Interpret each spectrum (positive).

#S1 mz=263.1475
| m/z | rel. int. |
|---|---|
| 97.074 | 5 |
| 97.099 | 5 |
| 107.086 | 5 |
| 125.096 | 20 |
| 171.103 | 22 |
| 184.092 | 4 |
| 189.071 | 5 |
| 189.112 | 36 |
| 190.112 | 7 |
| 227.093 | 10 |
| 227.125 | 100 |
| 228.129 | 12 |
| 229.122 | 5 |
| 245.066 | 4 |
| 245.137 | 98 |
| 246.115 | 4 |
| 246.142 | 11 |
Likely formula C12H22O6 ([M+H]+, ion C12H23O6+). Estimated probability 0.97. Observed at 3.0 min.
Peaks: 107.086 C8H11+; 125.096 C8H13O+; 171.103 C9H15O3+ loss of C3H8O3; 189.112 C9H17O4+ loss of C3H6O2; 227.125 C12H19O4+ loss of 2 H2O; 245.137 C12H21O5+ loss of H2O

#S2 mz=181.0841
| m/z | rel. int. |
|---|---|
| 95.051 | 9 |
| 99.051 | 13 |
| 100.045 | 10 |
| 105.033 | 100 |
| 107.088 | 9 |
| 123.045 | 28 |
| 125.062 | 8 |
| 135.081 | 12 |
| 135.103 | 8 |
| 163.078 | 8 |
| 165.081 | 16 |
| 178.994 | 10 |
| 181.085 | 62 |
Likely formula C10H12O3 ([M+H]+, ion C10H13O3+). Likely class: Benzene and substituted derivatives. Estimated probability 0.91. Observed at 3.4 min.
Peaks: 95.051 C6H7O+ loss of C4H6O2; 105.033 C7H5O+ loss of C3H8O2; 123.045 C7H7O2+ loss of C3H6O; 125.062 C7H9O2+ loss of C3H4O; 135.081 C9H11O+ loss of CH2O2; 181.085 C10H13O3+ precursor
Possible structures for C10H12O3 [M+H]+ (probability): 0.28 2-hydroxypropyl benzoate, CC(O)COC(=O)c1ccccc1; 0.16 1-hydroxypropan-2-yl benzoate, CC(CO)OC(=O)c1ccccc1; 0.05 3-hydroxypropyl benzoate, O=C(OCCCO)c1ccccc1; 0.51 not listed

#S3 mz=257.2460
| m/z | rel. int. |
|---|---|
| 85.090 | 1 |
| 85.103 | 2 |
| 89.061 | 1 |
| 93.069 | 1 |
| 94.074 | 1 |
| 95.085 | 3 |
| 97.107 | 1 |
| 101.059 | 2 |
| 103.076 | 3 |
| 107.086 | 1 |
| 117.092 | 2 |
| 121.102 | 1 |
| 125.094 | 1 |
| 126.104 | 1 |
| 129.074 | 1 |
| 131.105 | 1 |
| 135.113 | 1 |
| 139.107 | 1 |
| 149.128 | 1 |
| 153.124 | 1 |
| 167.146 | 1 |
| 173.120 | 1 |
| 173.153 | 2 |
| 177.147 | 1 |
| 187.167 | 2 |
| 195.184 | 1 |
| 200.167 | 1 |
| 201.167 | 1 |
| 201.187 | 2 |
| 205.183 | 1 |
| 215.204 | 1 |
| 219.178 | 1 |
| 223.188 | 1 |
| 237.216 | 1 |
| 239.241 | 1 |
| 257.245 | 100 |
Ion formula C16H33O2+; adduct and structure open. Likely class: Fatty Acyls. Estimated probability 0.99. Observed at 7.6 min.
Peaks: 85.103 C6H13+; 93.069 C7H9+; 95.085 C7H11+; 101.059 C5H9O2+; 103.076 C5H11O2+; 107.086 C8H11+; 117.092 C6H13O2+; 121.102 C9H13+; 131.105 C7H15O2+; 173.153 C10H21O2+ loss of C6H12; 187.167 C11H23O2+ loss of C5H10; 201.187 C12H25O2+ loss of C4H8; 257.245 C16H33O2+ precursor
Possible structures for C16H32O2 [M+H]+ (probability): 0.46 Methyl pentadecanoate, CCCCCCCCCCCCCCC(=O)OC; 0.54 not listed

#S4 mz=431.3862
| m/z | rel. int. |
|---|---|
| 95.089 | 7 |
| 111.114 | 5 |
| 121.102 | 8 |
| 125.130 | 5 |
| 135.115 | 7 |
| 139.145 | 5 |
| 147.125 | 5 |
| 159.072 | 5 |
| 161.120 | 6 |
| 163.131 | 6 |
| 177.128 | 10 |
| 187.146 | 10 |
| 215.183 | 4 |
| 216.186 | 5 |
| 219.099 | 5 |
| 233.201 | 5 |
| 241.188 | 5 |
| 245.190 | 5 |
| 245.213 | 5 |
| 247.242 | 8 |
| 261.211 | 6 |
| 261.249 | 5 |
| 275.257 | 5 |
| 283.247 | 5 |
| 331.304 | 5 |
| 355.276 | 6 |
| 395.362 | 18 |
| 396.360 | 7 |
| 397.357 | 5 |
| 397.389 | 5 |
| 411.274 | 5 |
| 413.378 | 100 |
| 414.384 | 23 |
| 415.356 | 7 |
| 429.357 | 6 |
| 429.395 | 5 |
Ion formula C29H51O2+; adduct and structure open. Estimated probability 0.92. Observed at 7.9 min.
Peaks: 121.102 C9H13+; 135.115 C10H15+; 177.128 C12H17O+; 245.190 C17H25O+; 247.242 C18H31+; 413.378 C29H49O+ loss of H2O; 415.356 C28H47O2+ loss of CH4

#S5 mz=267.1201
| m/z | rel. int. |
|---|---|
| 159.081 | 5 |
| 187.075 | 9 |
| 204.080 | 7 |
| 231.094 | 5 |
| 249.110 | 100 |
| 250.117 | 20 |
Likely formula C14H18O5 ([M+H]+, ion C14H19O5+). Estimated probability 0.93. Observed at 2.8 min.
Peaks: 159.081 C11H11O+; 187.075 C12H11O2+ loss of C2H8O3; 249.110 C14H17O4+ loss of H2O

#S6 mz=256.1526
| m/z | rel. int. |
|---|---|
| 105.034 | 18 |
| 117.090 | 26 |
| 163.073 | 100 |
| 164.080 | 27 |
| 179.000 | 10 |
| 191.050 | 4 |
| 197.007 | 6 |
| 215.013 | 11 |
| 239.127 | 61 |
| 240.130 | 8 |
Likely formula C13H18O4 ([M+NH4]+, ion C13H22NO4+). Estimated probability 0.95. Observed at 4.1 min.
Peaks: 105.034 C7H5O+; 117.090 C6H13O2+; 163.073 C10H11O2+ loss of C3H11NO2; 239.127 C13H19O4+ loss of NH3

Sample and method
Source given for the study: environmental samples
Acquired on: maXis
Treatment: cadaver decomposition
Setting: semi-arid steppe facility
Material: soil swab near human cadaver
Method: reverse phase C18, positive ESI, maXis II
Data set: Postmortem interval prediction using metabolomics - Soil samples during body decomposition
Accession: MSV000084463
